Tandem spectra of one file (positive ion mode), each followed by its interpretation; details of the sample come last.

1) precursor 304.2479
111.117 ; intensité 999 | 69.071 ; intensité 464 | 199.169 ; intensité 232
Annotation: Ion formula C16H34NO4+; adduct and structure open. Class: Carboxylic acids and derivatives. Eluted at 218 s.
Assigned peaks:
- m/z 199.169 C12H23O2+
- m/z 111.117 C8H15+
- m/z 69.071 C5H9+

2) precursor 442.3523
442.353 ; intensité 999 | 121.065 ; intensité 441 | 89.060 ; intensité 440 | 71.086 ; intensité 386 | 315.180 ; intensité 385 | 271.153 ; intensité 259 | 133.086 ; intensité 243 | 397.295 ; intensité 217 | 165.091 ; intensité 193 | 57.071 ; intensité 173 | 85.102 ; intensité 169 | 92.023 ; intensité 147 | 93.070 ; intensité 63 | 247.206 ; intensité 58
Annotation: C25H48NO5+; most likely C25H44O5 as [M+NH4]+. No structure assigned. Eluted at 216 s.
Assigned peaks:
- m/z 442.353 precursor
- m/z 397.295 C23H41O5+
- m/z 165.091 C10H13O2+
- m/z 121.065 C8H9O+
- m/z 93.070 C7H9+
- m/z 85.102 C6H13+
- m/z 71.086 C5H11+
- m/z 57.071 C4H9+

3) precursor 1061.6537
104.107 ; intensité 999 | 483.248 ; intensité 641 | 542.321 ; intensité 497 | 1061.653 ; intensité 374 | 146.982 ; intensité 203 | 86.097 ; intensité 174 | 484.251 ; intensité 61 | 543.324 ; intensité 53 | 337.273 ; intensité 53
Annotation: Ion formula C52H100N2NaO14P2+; adduct and structure open. Class: Glycerophospholipids. Eluted at 195 s.
Assigned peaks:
- m/z 1061.653 precursor
- m/z 337.273 C19H38NaO3+
- m/z 104.107 C5H14NO+
- m/z 86.097 C5H12N+

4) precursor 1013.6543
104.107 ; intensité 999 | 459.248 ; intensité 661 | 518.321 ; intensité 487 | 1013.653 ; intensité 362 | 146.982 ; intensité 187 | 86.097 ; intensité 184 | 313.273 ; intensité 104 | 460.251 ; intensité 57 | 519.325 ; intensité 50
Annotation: Ion formula C48H100N2NaO14P2+; adduct and structure open. Class: Glycerophospholipids. Eluted at 228 s.
Assigned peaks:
- m/z 1013.653 precursor
- m/z 146.982 C2H5NaO4P+
- m/z 104.107 C5H14NO+
- m/z 86.097 C5H12N+

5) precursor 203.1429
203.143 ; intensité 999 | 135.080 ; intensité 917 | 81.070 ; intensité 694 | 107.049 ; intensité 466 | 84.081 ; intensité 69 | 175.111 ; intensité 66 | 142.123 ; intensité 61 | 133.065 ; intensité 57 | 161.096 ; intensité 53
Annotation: Ion formula C14H19O+; adduct and structure open. Class: Phenol ethers. Eluted at 260 s.
Assigned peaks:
- m/z 203.143 precursor
- m/z 175.111 C12H15O+
- m/z 161.096 C11H13O+
- m/z 135.080 C9H11O+
- m/z 133.065 C9H9O+
- m/z 107.049 C7H7O+
- m/z 81.070 C6H9+

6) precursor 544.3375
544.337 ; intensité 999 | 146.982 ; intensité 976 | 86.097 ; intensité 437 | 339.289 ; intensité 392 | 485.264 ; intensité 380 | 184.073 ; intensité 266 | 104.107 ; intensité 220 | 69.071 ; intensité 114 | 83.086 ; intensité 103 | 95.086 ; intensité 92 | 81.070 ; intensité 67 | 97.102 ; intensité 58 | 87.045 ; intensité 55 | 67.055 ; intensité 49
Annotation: Ion formula C26H52NNaO7P+; adduct and structure open. Eluted at 227 s.
Assigned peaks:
- m/z 544.337 precursor
- m/z 485.264 C23H43NaO7P+
- m/z 339.289 C19H40NaO3+
- m/z 146.982 C2H5NaO4P+
- m/z 104.107 C5H14NO+
- m/z 97.102 C7H13+
- m/z 95.086 C7H11+
- m/z 87.045 C4H7O2+
- m/z 86.097 C5H12N+
- m/z 83.086 C6H11+
- m/z 81.070 C6H9+
- m/z 69.071 C5H9+
- m/z 67.055 C5H7+

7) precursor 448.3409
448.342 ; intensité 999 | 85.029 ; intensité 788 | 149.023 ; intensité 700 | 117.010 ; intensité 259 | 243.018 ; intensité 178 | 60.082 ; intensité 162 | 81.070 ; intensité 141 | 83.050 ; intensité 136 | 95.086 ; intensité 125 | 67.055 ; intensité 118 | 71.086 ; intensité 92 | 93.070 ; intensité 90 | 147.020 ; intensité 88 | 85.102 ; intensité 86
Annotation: Ion formula C27H46NO4+; adduct and structure open. Class: Fatty Acyls. Eluted at 192 s.
Assigned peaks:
- m/z 448.342 precursor
- m/z 149.023 C8H5O3+
- m/z 95.086 C7H11+
- m/z 93.070 C7H9+
- m/z 85.102 C6H13+
- m/z 85.029 C4H5O2+
- m/z 83.050 C5H7O+
- m/z 81.070 C6H9+
- m/z 71.086 C5H11+
- m/z 67.055 C5H7+
- m/z 60.082 C3H10N+

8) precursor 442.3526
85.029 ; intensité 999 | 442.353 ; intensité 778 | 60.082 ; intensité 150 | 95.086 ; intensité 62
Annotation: Lipid: CAR 18:1;O (C25H47NO5, [M+H]+). Eluted at 194 s.
Assigned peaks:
- m/z 442.353 precursor
- m/z 95.086 C7H11+
- m/z 85.029 C4H5O2+
- m/z 60.082 C3H10N+

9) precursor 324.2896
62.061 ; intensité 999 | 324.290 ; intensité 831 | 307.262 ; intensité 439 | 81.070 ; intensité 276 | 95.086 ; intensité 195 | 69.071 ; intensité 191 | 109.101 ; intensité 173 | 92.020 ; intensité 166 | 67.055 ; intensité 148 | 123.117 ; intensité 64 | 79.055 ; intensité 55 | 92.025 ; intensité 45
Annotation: [M+H]+ of NAE 18:2, C20H37NO2 (rule-based lipid annotation). Eluted at 225 s.
Assigned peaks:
- m/z 324.290 precursor
- m/z 123.117 C9H15+
- m/z 109.101 C8H13+
- m/z 95.086 C7H11+
- m/z 81.070 C6H9+
- m/z 79.055 C6H7+
- m/z 69.071 C5H9+
- m/z 67.055 C5H7+
- m/z 62.061 C2H8NO+

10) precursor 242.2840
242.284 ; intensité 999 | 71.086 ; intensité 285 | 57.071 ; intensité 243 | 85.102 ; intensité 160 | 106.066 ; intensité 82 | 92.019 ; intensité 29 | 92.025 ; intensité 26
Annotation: Ion formula C16H36N+; adduct and structure open. Class: Organonitrogen compounds. Eluted at 251 s.
Assigned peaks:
- m/z 242.284 precursor
- m/z 85.102 C6H13+
- m/z 71.086 C5H11+
- m/z 57.071 C4H9+

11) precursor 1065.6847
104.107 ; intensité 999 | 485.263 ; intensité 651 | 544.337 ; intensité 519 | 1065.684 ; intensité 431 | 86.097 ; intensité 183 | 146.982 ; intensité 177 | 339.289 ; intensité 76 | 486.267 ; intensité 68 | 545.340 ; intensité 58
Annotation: Ion formula C52H104N2NaO14P2+; adduct and structure open. Class: Glycerophospholipids. Eluted at 244 s.
Assigned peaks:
- m/z 1065.684 precursor
- m/z 339.289 C19H40NaO3+
- m/z 104.107 C5H14NO+
- m/z 86.097 C5H12N+

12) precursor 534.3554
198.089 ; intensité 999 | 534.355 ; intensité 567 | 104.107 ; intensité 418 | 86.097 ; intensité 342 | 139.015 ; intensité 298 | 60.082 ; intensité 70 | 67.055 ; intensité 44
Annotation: C27H53NO7P+; most likely C27H53NO7P as [M]+. No structure assigned. Eluted at 208 s.
Assigned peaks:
- m/z 534.355 precursor
- m/z 198.089 C6H17NO4P+
- m/z 139.015 C3H8O4P+
- m/z 104.107 C5H14NO+
- m/z 86.097 C5H12N+
- m/z 67.055 C5H7+
- m/z 60.082 C3H10N+
Structure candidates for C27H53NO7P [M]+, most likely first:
- CCCCCC=CCC=CCCCCCCCC(=O)OCC(O)COP(=O)(OC)OCC[N+](C)(C)C (in silico) (0.16)
- CCCCCC=CCC=CCCCCCCCC(=O)OC(CO)COP(=O)(OC)OCC[N+](C)(C)C (in silico) (0.04)
- something else (0.80)

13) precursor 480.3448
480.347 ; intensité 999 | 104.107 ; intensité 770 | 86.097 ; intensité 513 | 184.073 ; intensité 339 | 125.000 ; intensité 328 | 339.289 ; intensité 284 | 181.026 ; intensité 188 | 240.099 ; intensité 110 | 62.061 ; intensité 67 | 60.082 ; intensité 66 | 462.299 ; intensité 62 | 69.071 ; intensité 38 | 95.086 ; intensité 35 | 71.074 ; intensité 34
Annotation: C24H51NO6P+; most likely C24H50NO6P as [M+H]+. No structure assigned. Class: Glycerophospholipids. Eluted at 257 s.
Assigned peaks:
- m/z 480.347 precursor
- m/z 339.289 C21H39O3+
- m/z 240.099 C8H19NO5P+
- m/z 184.073 C5H15NO4P+
- m/z 181.026 C5H10O5P+
- m/z 125.000 C2H6O4P+
- m/z 104.107 C5H14NO+
- m/z 95.086 C7H11+
- m/z 86.097 C5H12N+
- m/z 69.071 C5H9+
- m/z 62.061 C2H8NO+
- m/z 60.082 C3H10N+

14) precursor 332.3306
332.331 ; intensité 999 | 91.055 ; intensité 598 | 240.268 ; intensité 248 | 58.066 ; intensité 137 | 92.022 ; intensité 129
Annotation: Benzyl-dimethyl-tetradecylammonium, CCCCCCCCCCCCCC[N+](C)(C)Cc1ccccc1 or a close isomer (C23H42N, [M]+). Class: Benzene and substituted derivatives. Eluted at 197 s.
Assigned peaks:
- m/z 332.331 precursor
- m/z 91.055 C7H7+
- m/z 58.066 C3H8N+
Structure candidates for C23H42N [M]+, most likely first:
- Benzyl-dimethyl-tetradecylammonium, CCCCCCCCCCCCCC[N+](C)(C)Cc1ccccc1 (0.95)
- something else (0.05)

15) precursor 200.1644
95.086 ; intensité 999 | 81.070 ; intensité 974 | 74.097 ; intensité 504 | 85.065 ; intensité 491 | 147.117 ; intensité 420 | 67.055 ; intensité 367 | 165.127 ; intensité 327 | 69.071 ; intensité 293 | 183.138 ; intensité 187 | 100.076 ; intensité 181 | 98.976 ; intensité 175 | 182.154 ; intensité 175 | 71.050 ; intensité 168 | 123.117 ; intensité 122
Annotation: Ion formula C11H22NO2+; adduct and structure open. Eluted at 280 s.
Assigned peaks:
- m/z 183.138 C11H19O2+
- m/z 182.154 C11H20NO+
- m/z 165.127 C11H17O+
- m/z 147.117 C11H15+
- m/z 123.117 C9H15+
- m/z 100.076 C5H10NO+
- m/z 95.086 C7H11+
- m/z 85.065 C5H9O+
- m/z 81.070 C6H9+
- m/z 74.097 C4H12N+
- m/z 71.050 C4H7O+
- m/z 69.071 C5H9+
- m/z 67.055 C5H7+

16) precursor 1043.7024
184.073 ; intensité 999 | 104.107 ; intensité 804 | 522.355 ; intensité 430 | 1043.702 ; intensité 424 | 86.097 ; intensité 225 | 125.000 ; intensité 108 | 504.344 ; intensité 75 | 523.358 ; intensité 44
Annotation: Ion formula C52H105N2O14P2+; adduct and structure open. Class: Glycerophospholipids. Eluted at 244 s.
Assigned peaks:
- m/z 1043.702 precursor
- m/z 184.073 C5H15NO4P+
- m/z 125.000 C2H6O4P+
- m/z 104.107 C5H14NO+
- m/z 86.097 C5H12N+

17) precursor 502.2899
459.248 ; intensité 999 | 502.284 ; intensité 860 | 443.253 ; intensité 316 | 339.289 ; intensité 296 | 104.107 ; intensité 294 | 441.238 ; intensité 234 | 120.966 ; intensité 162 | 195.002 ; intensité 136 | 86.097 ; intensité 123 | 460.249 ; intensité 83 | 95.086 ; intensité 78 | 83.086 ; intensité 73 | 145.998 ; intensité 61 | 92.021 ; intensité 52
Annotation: C23H46NO7P, [M+Na]+: LPE 18:1 or an isomer (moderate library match). Eluted at 254 s.
Assigned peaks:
- m/z 459.248 C21H41NaO7P+
- m/z 441.238 C21H39NaO6P+
- m/z 339.289 C21H39O3+
- m/z 145.998 C2H6NNaO3P+
- m/z 95.086 C7H11+
- m/z 83.086 C6H11+

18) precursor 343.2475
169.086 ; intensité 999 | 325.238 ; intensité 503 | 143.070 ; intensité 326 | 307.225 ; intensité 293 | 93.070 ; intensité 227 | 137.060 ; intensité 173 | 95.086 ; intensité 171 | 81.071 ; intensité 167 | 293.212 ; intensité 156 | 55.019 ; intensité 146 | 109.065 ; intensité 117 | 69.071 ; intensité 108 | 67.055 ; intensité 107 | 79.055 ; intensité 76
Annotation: C19H35O5+; most likely C19H34O5 as [M+H]+. No structure assigned. Eluted at 205 s.
Assigned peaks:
- m/z 325.238 C19H33O4+
- m/z 293.212 C18H29O3+
- m/z 169.086 C9H13O3+
- m/z 143.070 C7H11O3+
- m/z 137.060 C8H9O2+
- m/z 109.065 C7H9O+
- m/z 95.086 C7H11+
- m/z 93.070 C7H9+
- m/z 81.071 C6H9+
- m/z 79.055 C6H7+
- m/z 69.071 C5H9+
- m/z 67.055 C5H7+
- m/z 55.019 C3H3O+

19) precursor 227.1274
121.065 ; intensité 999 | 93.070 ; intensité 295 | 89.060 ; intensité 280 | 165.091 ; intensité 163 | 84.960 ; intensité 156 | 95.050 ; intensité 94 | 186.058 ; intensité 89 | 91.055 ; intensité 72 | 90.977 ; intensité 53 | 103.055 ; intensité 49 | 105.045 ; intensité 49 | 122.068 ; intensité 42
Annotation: Ion formula C12H19O4+; adduct and structure open. May be an in-source fragment. Eluted at 222 s.
Assigned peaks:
- m/z 165.091 C10H13O2+
- m/z 121.065 C8H9O+
- m/z 103.055 C8H7+
- m/z 95.050 C6H7O+
- m/z 93.070 C7H9+
- m/z 91.055 C7H7+
- m/z 89.060 C4H9O2+

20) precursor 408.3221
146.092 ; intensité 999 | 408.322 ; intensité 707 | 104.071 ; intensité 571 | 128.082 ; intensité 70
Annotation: C23H42N3O3+; most likely C23H41N3O3 as [M+H]+. No structure assigned. Eluted at 265 s.
Assigned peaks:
- m/z 408.322 precursor
- m/z 146.092 C5H12N3O2+
- m/z 128.082 C5H10N3O+
- m/z 104.071 C4H10NO2+
Structure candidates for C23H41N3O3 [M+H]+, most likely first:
- CCCCCC=CCC=CCCCCCCCC(=O)NC(=N)N(C)CC(=O)OC (in silico) (0.20)
- something else (0.80)

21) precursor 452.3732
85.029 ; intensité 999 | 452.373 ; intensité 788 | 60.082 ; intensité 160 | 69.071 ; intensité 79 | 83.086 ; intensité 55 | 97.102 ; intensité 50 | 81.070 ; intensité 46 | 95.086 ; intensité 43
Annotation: Ion formula C27H50NO4+; adduct and structure open. Class: Fatty Acyls. Eluted at 252 s.
Assigned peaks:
- m/z 452.373 precursor
- m/z 97.102 C7H13+
- m/z 95.086 C7H11+
- m/z 85.029 C4H5O2+
- m/z 83.086 C6H11+
- m/z 81.070 C6H9+
- m/z 69.071 C5H9+
- m/z 60.082 C3H10N+

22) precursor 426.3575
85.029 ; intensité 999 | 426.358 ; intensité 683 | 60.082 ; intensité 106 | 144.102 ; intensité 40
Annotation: Ion formula C25H48NO4+; adduct and structure open. Eluted at 251 s.
Assigned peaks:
- m/z 426.358 precursor
- m/z 144.102 C7H14NO2+
- m/z 85.029 C4H5O2+
- m/z 60.082 C3H10N+

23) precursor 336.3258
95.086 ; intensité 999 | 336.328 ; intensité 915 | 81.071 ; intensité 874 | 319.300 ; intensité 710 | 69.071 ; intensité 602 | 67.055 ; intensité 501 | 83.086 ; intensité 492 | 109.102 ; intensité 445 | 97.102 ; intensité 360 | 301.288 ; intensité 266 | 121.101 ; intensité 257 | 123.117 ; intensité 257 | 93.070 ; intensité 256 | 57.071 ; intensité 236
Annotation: Ion formula C22H42NO+; adduct and structure open. Eluted at 256 s.
Assigned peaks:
- m/z 336.328 precursor
- m/z 319.300 C22H39O+
- m/z 123.117 C9H15+
- m/z 121.101 C9H13+
- m/z 109.102 C8H13+
- m/z 97.102 C7H13+
- m/z 95.086 C7H11+
- m/z 93.070 C7H9+
- m/z 83.086 C6H11+
- m/z 81.071 C6H9+
- m/z 69.071 C5H9+
- m/z 67.055 C5H7+
- m/z 57.071 C4H9+

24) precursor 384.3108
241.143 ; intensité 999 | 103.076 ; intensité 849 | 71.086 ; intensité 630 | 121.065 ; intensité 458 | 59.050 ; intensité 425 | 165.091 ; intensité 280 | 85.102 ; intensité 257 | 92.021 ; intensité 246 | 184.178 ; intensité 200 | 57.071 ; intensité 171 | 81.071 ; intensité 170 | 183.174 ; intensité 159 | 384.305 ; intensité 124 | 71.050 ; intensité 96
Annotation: C22H42NO4+; most likely C22H38O4 as [M+NH4]+. No structure assigned. Eluted at 264 s.
Assigned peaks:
- m/z 241.143 C13H21O4+
- m/z 183.174 C12H23O+
- m/z 165.091 C10H13O2+
- m/z 121.065 C8H9O+
- m/z 103.076 C5H11O2+
- m/z 85.102 C6H13+
- m/z 81.071 C6H9+
- m/z 71.086 C5H11+
- m/z 71.050 C4H7O+
- m/z 59.050 C3H7O+
- m/z 57.071 C4H9+
Structure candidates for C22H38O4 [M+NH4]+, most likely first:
- CCCCCCC(C)(C)c1ccc(OCCOCCOCCOC)cc1 (in silico) (0.13)
- something else (0.87)

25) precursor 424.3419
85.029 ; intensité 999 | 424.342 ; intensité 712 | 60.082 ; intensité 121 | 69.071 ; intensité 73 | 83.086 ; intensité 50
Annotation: Ion formula C25H46NO4+; adduct and structure open. Class: Fatty Acyls. Eluted at 192 s.
Assigned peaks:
- m/z 424.342 precursor
- m/z 85.029 C4H5O2+
- m/z 83.086 C6H11+
- m/z 69.071 C5H9+
- m/z 60.082 C3H10N+

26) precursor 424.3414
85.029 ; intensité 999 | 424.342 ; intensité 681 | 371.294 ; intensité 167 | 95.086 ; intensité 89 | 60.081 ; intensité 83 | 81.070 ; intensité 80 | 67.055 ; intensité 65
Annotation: Ion formula C25H46NO4+; adduct and structure open. Class: Fatty Acyls. Eluted at 221 s.
Assigned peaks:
- m/z 424.342 precursor
- m/z 95.086 C7H11+
- m/z 85.029 C4H5O2+
- m/z 81.070 C6H9+
- m/z 67.055 C5H7+
- m/z 60.081 C3H10N+

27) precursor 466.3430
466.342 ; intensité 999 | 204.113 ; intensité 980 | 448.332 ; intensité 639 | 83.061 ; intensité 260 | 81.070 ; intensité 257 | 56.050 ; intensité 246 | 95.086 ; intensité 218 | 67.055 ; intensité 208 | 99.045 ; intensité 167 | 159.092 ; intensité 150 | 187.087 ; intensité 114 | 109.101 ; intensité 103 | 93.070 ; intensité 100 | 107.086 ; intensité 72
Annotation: C29H44N3O2+; most likely C29H43N3O2 as [M+H]+. No structure assigned. Class: Azoles. Eluted at 273 s.
Assigned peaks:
- m/z 466.342 precursor
- m/z 448.332 C29H42N3O+
- m/z 204.113 C11H14N3O+
- m/z 187.087 C11H11N2O+
- m/z 159.092 C10H11N2+
- m/z 109.101 C8H13+
- m/z 107.086 C8H11+
- m/z 99.045 C5H7O2+
- m/z 95.086 C7H11+
- m/z 93.070 C7H9+
- m/z 83.061 C4H7N2+
- m/z 81.070 C6H9+
- m/z 67.055 C5H7+
- m/z 56.050 C3H6N+

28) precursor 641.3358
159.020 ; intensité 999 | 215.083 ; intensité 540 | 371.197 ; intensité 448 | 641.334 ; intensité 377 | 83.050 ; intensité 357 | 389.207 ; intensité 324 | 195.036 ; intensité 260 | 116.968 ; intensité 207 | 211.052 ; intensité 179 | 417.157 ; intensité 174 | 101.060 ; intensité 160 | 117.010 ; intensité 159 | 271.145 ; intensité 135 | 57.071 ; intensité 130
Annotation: C33H55O8P2+; most likely C33H54O8P2 as [M+H]+. No structure assigned. Class: Benzene and substituted derivatives. Eluted at 282 s.
Assigned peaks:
- m/z 641.334 precursor
- m/z 215.083 C10H16O3P+
- m/z 211.052 C10H12O3P+
- m/z 159.020 C6H8O3P+
- m/z 101.060 C5H9O2+
- m/z 83.050 C5H7O+
- m/z 57.071 C4H9+
Structure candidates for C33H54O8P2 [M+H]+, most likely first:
- CC(C)(C)c1ccc(OP(O)OCC(CO)(CO)COP(O)Oc2ccc(C(C)(C)C)cc2C(C)(C)C)c(C(C)(C)C)c1 (0.49)
- CC(C)(C)c1cccc(C(C)(C)C)c1OP(O)OCC(CO)(CO)COP(O)Oc1c(C(C)(C)C)cccc1C(C)(C)C (0.16)
- something else (0.35)

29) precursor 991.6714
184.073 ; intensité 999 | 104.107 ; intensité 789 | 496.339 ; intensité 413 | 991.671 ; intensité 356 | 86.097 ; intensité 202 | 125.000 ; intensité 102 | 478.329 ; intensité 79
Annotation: Ion formula C48H101N2O14P2+; adduct and structure open. Class: Glycerophospholipids. Eluted at 238 s.
Assigned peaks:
- m/z 991.671 precursor
- m/z 184.073 C5H15NO4P+
- m/z 125.000 C2H6O4P+
- m/z 104.107 C5H14NO+
- m/z 86.097 C5H12N+

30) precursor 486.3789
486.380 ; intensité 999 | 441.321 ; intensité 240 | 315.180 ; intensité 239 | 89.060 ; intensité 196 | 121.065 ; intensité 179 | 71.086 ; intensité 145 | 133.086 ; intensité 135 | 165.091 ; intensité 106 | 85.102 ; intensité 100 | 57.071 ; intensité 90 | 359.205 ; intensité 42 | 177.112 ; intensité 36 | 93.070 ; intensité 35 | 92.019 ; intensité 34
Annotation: C27H52NO6+; most likely C27H48O6 as [M+NH4]+. No structure assigned. Eluted at 211 s.
Assigned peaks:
- m/z 486.380 precursor
- m/z 441.321 C25H45O6+
- m/z 315.180 C16H27O6+
- m/z 165.091 C10H13O2+
- m/z 121.065 C8H9O+
- m/z 93.070 C7H9+
- m/z 85.102 C6H13+
- m/z 71.086 C5H11+
- m/z 57.071 C4H9+

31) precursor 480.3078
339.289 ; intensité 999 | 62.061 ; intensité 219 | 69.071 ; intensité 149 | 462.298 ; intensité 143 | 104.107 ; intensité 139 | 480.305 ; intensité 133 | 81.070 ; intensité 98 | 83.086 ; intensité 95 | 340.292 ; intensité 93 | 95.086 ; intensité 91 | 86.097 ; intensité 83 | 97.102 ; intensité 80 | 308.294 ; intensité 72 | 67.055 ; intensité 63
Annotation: Level 3: LPE 18:1 | C23H46NO7P | [M+H]+. Eluted at 250 s.
Assigned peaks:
- m/z 480.305 precursor
- m/z 462.298 C23H45NO6P+
- m/z 97.102 C7H13+
- m/z 95.086 C7H11+
- m/z 83.086 C6H11+
- m/z 81.070 C6H9+
- m/z 69.071 C5H9+
- m/z 67.055 C5H7+
- m/z 62.061 C2H8NO+

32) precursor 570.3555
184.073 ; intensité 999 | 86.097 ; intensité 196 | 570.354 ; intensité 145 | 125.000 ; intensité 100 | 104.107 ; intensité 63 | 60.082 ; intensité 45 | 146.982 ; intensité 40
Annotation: Ion formula C30H53NO7P+; adduct and structure open. Class: Glycerophospholipids. Eluted at 205 s.
Assigned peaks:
- m/z 570.354 precursor
- m/z 184.073 C5H15NO4P+
- m/z 125.000 C2H6O4P+
- m/z 104.107 C5H14NO+
- m/z 86.097 C5H12N+
- m/z 60.082 C3H10N+

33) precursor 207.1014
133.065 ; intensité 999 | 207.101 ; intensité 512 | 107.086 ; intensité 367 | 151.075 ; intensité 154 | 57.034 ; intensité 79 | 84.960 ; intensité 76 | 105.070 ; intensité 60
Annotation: Ion formula C12H15O3+; adduct and structure open. Eluted at 207 s.
Assigned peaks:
- m/z 207.101 precursor
- m/z 151.075 C9H11O2+
- m/z 133.065 C9H9O+
- m/z 107.086 C8H11+
- m/z 105.070 C8H9+
- m/z 57.034 C3H5O+

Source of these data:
Species: Homo sapiens
Instrument: Q-Exactive MS
Study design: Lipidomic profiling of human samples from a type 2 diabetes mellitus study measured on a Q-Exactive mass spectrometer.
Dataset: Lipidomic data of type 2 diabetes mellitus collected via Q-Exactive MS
Tags: metabolomics
Repository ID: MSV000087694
